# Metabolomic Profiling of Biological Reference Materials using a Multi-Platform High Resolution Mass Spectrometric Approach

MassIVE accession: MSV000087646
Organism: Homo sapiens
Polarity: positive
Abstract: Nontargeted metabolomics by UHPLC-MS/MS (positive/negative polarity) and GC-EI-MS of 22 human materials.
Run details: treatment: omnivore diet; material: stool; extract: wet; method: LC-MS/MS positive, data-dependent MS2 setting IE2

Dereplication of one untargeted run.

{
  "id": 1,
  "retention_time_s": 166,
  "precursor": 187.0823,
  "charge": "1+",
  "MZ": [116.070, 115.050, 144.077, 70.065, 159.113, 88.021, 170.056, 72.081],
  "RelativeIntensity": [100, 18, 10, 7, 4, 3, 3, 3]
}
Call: Ion formula C6H11N4O3+; adduct and structure open.
Peak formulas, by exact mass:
70.065: C4H8N+
115.050: C4H7N2O2+ loss of C2H4N2O
116.070: C5H10NO2+ loss of CHN3O
144.077: C5H10N3O2+ loss of HNCO

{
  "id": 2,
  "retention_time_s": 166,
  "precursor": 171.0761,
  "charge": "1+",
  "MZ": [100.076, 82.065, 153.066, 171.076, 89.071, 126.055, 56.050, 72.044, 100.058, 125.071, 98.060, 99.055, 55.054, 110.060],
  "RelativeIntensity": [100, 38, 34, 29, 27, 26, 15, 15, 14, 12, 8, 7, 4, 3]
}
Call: Ion formula C7H11N2O3+; adduct and structure open.
Peak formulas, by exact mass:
55.054: C4H7+
56.050: C3H6N+
72.044: C3H6NO+ loss of C4H5NO2
82.065: C5H8N+ loss of C2H3NO3
89.071: C3H9N2O+ loss of C4H2O2
98.060: C5H8NO+ loss of C2H3NO2
99.055: C4H7N2O+ loss of C3H4O2
100.076: C5H10NO+ loss of C2HNO2
125.071: C6H9N2O+ loss of CH2O2
126.055: C6H8NO2+ loss of CH3NO
153.066: C7H9N2O2+ loss of H2O
171.076: precursor

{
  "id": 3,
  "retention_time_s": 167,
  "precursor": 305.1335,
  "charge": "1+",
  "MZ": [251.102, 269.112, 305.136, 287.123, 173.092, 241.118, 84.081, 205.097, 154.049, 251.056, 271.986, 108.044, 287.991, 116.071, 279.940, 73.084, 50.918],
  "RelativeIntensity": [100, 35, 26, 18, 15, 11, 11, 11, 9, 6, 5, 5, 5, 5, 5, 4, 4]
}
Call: Ion formula C12H21N2O7+; adduct and structure open.
Peak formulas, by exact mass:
84.081: C5H10N+
108.044: C6H6NO+
116.071: C5H10NO2+
154.049: C7H8NO3+
173.092: C7H13N2O3+
205.097: C11H13N2O2+
241.118: C11H17N2O4+ loss of CH2O2 + H2O
251.102: C12H15N2O4+ loss of 3 H2O
269.112: C12H17N2O5+ loss of 2 H2O
287.123: C12H19N2O6+ loss of H2O
305.136: precursor

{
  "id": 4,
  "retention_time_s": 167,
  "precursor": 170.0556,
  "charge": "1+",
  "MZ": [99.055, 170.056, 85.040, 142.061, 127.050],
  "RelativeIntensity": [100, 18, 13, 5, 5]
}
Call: Ion formula C6H8N3O3+; adduct and structure open.
Peak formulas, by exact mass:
85.040: C3H5N2O+ loss of C3H3NO2
99.055: C4H7N2O+ loss of C2HNO2
127.050: C5H7N2O2+ loss of HNCO
142.061: C5H8N3O2+ loss of CO
170.056: precursor

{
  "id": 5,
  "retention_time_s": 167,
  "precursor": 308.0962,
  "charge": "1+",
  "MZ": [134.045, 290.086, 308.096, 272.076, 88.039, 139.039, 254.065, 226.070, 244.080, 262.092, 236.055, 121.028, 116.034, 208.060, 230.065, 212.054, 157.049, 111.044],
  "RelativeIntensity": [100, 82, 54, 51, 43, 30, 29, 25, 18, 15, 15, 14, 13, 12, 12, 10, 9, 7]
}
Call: Precursor ion composition C11H18NO9+; no structure assigned.
Peak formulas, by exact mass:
88.039: C3H6NO2+
111.044: C6H7O2+
116.034: C4H6NO3+
121.028: C7H5O2+
134.045: C4H8NO4+
139.039: C7H7O3+
157.049: C7H9O4+
208.060: C10H10NO4+
212.054: C9H10NO5+ loss of C2H8O4
226.070: C10H12NO5+ loss of CH6O4
230.065: C9H12NO6+ loss of C2H6O3
236.055: C11H10NO5+ loss of H8O4
254.065: C11H12NO6+ loss of 3 H2O
262.092: C10H16NO7+ loss of CH2O2
272.076: C11H14NO7+ loss of 2 H2O
290.086: C11H16NO8+ loss of H2O
308.096: precursor

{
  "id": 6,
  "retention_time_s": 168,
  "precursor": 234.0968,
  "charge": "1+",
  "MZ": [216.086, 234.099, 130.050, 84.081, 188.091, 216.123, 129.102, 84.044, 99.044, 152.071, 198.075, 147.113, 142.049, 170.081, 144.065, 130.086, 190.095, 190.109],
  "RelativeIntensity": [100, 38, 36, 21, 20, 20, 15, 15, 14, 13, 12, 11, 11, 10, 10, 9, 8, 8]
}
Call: C9H16NO6+; most likely C9H15NO6 as [M+H]+. No structure assigned.
Peak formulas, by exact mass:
84.044: C4H6NO+
84.081: C5H10N+
99.044: C5H7O2+
130.050: C5H8NO3+
130.086: C6H12NO2+
142.049: C6H8NO3+ loss of C3H8O3
144.065: C6H10NO3+ loss of C3H6O3
152.071: C8H10NO2+ loss of CH6O4
170.081: C8H12NO3+ loss of CH2O2 + H2O
188.091: C8H14NO4+ loss of CH2O2
198.075: C9H12NO4+ loss of 2 H2O
216.086: C9H14NO5+ loss of H2O
234.099: precursor

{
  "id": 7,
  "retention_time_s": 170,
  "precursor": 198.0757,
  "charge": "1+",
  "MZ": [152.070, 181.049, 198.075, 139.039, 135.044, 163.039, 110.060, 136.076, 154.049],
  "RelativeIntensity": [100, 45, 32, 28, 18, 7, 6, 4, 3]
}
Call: dopa, C9H11NO4, [M+H]+, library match (level 2). SMILES Oc1cc(CC(N)C(=O)O)ccc1O.
Peak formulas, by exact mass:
135.044: C8H7O2+ loss of CH5NO2
139.039: C7H7O3+ loss of C2H5NO
152.070: C8H10NO2+ loss of CH2O2
154.049: C7H8NO3+ loss of C2H4O
163.039: C9H7O3+ loss of H2O + NH3
181.049: C9H9O4+ loss of NH3
198.075: precursor

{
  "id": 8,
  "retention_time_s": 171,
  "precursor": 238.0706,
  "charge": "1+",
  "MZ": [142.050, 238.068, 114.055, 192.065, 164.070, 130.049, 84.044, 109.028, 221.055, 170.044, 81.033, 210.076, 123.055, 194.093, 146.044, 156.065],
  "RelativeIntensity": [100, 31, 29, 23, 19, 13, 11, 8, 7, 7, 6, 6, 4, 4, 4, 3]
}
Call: Ion formula C11H12NO5+; adduct and structure open. Class: Carboxylic acids and derivatives.
Peak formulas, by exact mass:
81.033: C5H5O+
84.044: C4H6NO+
109.028: C6H5O2+
114.055: C5H8NO2+
130.049: C5H8NO3+
142.050: C6H8NO3+ loss of C5H4O2
164.070: C9H10NO2+ loss of C2H2O3
170.044: C7H8NO4+ loss of C4H4O
192.065: C10H10NO3+ loss of CH2O2
210.076: C10H12NO4+ loss of CO
238.068: precursor

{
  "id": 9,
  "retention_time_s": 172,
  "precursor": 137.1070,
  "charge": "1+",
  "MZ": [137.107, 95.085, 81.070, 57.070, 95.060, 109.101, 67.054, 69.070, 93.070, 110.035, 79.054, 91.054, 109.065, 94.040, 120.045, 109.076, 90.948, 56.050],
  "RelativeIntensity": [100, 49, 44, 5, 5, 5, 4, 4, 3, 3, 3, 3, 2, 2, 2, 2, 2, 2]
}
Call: Ion formula C8H13N2+; adduct and structure open.
Peak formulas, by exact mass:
57.070: C4H9+ loss of C4H4N2
67.054: C5H7+ loss of C3H6N2
69.070: C5H9+ loss of C3H4N2
79.054: C6H7+ loss of C2H6N2
81.070: C6H9+ loss of C2H4N2
91.054: C7H7+ loss of CH6N2
93.070: C7H9+ loss of CH4N2
95.060: C5H7N2+ loss of C3H6
95.085: C7H11+ loss of CH2N2
137.107: precursor

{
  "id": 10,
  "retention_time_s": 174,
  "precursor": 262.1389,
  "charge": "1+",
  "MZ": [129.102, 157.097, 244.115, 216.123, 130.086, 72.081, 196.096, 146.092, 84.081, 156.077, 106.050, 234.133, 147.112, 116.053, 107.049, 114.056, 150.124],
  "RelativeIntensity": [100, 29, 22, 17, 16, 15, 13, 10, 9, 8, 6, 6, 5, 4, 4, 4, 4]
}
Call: C10H20N3O5+; most likely C10H19N3O5 as [M+H]+. No structure assigned.
Peak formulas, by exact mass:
72.081: C4H10N+
84.081: C5H10N+
106.050: C3H8NO3+
129.102: C6H13N2O+
130.086: C6H12NO2+
146.092: C5H12N3O2+
147.112: C6H15N2O2+
156.077: C6H10N3O2+
157.097: C7H13N2O2+
Structure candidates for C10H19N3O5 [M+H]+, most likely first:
Gly-Val-Ser, CC(C)C(NC(=O)CN)C(=O)NC(CO)C(=O)O 0.10
none of these 0.90

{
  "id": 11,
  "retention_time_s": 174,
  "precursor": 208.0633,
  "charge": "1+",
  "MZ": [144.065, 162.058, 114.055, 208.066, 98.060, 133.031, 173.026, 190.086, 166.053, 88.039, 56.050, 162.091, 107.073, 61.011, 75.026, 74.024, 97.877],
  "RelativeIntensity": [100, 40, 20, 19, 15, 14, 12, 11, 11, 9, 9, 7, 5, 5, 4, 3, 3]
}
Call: Ion formula C7H14NO4S+; adduct and structure open.
Peak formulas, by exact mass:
56.050: C3H6N+
61.011: C2H5S+
75.026: C3H7S+
88.039: C3H6NO2+
98.060: C5H8NO+
114.055: C5H8NO2+ loss of C2H6O2S
133.031: C5H9O2S+ loss of C2H5NO2
144.065: C6H10NO3+ loss of CH4OS
162.058: C6H12NO2S+ loss of CH2O2
166.053: C5H12NO3S+ loss of C2H2O
173.026: C7H9O3S+ loss of H2O + NH3
208.066: precursor

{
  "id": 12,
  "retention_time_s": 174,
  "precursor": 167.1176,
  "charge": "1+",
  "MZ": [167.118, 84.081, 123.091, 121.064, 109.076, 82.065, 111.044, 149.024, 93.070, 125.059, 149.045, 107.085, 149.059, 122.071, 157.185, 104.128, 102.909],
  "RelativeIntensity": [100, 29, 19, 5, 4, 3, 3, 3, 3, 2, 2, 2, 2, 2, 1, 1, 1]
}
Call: Ion formula C9H15N2O+; adduct and structure open. May be an in-source fragment.
Peak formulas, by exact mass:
82.065: C5H8N+ loss of C4H7NO
84.081: C5H10N+ loss of C4H5NO
93.070: C7H9+ loss of C2H6N2O
107.085: C8H11+ loss of CH4N2O
109.076: C6H9N2+ loss of C3H6O
121.064: C8H9O+ loss of CH6N2
123.091: C7H11N2+ loss of C2H4O
167.118: precursor

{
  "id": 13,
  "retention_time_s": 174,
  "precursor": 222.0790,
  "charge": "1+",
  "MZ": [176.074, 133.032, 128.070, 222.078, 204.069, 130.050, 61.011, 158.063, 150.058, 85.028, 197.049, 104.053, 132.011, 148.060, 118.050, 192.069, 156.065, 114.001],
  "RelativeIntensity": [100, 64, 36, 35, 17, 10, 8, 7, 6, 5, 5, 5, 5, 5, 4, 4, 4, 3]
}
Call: C8H16NO4S+; most likely C8H15NO4S as [M+H]+. No structure assigned. Class: Carboxylic acids and derivatives.
Peak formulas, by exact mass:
61.011: C2H5S+
85.028: C4H5O2+
104.053: C4H10NS+
118.050: C4H8NO3+
128.070: C6H10NO2+ loss of C2H6O2S
130.050: C5H8NO3+ loss of C3H8OS
132.011: C4H6NO2S+ loss of C4H10O2
133.032: C5H9O2S+ loss of C3H7NO2
148.060: C5H10NO4+ loss of C3H6S
150.058: C5H12NO2S+ loss of C3H4O2
158.063: C7H12NOS+ loss of CH2O2 + H2O
176.074: C7H14NO2S+ loss of CH2O2
204.069: C8H14NO3S+ loss of H2O
222.078: precursor

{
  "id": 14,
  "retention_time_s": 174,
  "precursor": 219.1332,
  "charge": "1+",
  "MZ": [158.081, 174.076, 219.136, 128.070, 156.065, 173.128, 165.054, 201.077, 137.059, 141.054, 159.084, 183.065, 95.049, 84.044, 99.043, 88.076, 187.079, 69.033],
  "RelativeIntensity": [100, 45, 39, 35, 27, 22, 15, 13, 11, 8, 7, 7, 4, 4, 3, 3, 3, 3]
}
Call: C9H19N2O4+; most likely C9H18N2O4 as [M+H]+. No structure assigned.
Peak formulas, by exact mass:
95.049: C6H7O+
128.070: C6H10NO2+ loss of C3H9NO2
137.059: C8H9O2+ loss of CH10N2O2
141.054: C7H9O3+ loss of C2H10N2O
156.065: C7H10NO3+ loss of C2H9NO
158.081: C7H12NO3+ loss of C2H7NO
173.128: C8H17N2O2+ loss of CH2O2
174.076: C7H12NO4+ loss of C2H7N
219.136: precursor

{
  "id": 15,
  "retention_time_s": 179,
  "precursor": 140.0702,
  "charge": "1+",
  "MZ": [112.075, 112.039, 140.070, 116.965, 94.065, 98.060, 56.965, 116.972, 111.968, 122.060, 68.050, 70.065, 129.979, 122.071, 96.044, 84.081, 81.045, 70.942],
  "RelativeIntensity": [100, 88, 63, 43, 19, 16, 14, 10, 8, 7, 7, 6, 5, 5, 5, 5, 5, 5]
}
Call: Ion formula C7H10NO2+; adduct and structure open.
Peak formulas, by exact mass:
68.050: C4H6N+ loss of C3H4O2
70.065: C4H8N+ loss of C3H2O2
84.081: C5H10N+ loss of C2O2
94.065: C6H8N+ loss of CH2O2
96.044: C5H6NO+ loss of C2H4O
98.060: C5H8NO+ loss of C2H2O
112.039: C5H6NO2+ loss of C2H4
112.075: C6H10NO+ loss of CO
122.060: C7H8NO+ loss of H2O
140.070: precursor

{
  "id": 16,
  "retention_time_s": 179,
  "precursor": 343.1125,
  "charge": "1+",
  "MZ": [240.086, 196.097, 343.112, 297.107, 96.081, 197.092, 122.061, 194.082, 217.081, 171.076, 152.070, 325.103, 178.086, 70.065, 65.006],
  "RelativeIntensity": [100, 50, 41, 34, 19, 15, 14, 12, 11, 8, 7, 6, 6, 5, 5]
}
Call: Ion formula probably C14H19N2O8+.
Peak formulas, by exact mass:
70.065: C4H8N+
96.081: C6H10N+
122.061: C7H8NO+
152.070: C8H10NO2+
171.076: C7H11N2O3+
178.086: C10H12NO2+
194.082: C10H12NO3+
196.097: C10H14NO3+
197.092: C9H13N2O3+
217.081: C8H13N2O5+
240.086: C11H14NO5+
297.107: C13H17N2O6+ loss of CH2O2
325.103: C14H17N2O7+ loss of H2O
343.112: precursor

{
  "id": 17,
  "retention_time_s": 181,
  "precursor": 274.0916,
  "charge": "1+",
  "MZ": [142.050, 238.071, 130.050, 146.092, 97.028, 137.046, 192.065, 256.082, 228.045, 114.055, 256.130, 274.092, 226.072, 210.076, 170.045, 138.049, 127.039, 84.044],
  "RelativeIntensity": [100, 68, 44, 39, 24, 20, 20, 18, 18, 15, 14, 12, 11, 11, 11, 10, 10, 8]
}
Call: Ion formula probably C11H16NO7+.
Peak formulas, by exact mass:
84.044: C4H6NO+
97.028: C5H5O2+
114.055: C5H8NO2+
127.039: C6H7O3+
130.050: C5H8NO3+
142.050: C6H8NO3+
170.045: C7H8NO4+
192.065: C10H10NO3+ loss of CH6O4
210.076: C10H12NO4+ loss of CH2O2 + H2O
238.071: C11H12NO5+ loss of 2 H2O
274.092: precursor

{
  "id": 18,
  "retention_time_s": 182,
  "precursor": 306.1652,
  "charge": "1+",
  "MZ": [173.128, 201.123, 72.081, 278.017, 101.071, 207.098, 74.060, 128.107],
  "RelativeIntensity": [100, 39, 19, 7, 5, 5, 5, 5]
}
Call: C12H24N3O6+; most likely C12H23N3O6 as [M+H]+. No structure assigned. Class: Polypeptides.
Peak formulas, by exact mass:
72.081: C4H10N+
74.060: C3H8NO+
101.071: C4H9N2O+
128.107: C7H14NO+
173.128: C8H17N2O2+
201.123: C9H17N2O3+
207.098: C7H15N2O5+ loss of C5H9NO
Structure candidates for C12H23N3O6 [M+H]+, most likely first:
Thr-Val-Ser, CC(C)C(NC(=O)C(N)C(C)O)C(=O)NC(CO)C(=O)O 0.49
none of these 0.51

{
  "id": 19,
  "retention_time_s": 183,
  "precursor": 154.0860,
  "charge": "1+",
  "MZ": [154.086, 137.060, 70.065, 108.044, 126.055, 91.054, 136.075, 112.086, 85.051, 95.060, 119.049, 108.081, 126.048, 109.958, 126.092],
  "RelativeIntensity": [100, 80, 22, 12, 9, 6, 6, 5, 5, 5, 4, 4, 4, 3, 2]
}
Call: Ion formula C8H12NO2+; adduct and structure open.
Peak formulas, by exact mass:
70.065: C4H8N+ loss of C4H4O2
91.054: C7H7+ loss of CH5NO2
108.044: C6H6NO+ loss of C2H6O
108.081: C7H10N+ loss of CH2O2
119.049: C8H7O+ loss of H2O + NH3
126.055: C6H8NO2+ loss of C2H4
136.075: C8H10NO+ loss of H2O
137.060: C8H9O2+ loss of NH3
154.086: precursor

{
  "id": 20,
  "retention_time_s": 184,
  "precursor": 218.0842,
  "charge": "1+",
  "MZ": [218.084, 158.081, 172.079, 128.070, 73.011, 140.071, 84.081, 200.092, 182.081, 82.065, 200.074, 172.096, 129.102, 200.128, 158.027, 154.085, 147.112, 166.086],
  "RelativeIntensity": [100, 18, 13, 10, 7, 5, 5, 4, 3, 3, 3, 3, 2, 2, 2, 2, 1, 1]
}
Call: C9H16NO3S+; most likely C9H15NO3S as [M+H]+. No structure assigned.
Peak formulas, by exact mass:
73.011: C3H5S+
82.065: C5H8N+
84.081: C5H10N+
128.070: C6H10NO2+ loss of C3H6OS
140.071: C7H10NO2+ loss of C2H6OS
154.085: C8H12NO2+ loss of CH4OS
158.027: C6H8NO2S+ loss of C3H8O
158.081: C7H12NO3+ loss of C2H4S
166.086: C9H12NO2+ loss of H4OS
172.079: C8H14NOS+ loss of CH2O2
172.096: C8H14NO3+ loss of CH2S
182.081: C9H12NO3+ loss of H4S
200.074: C9H14NO2S+ loss of H2O
218.084: precursor
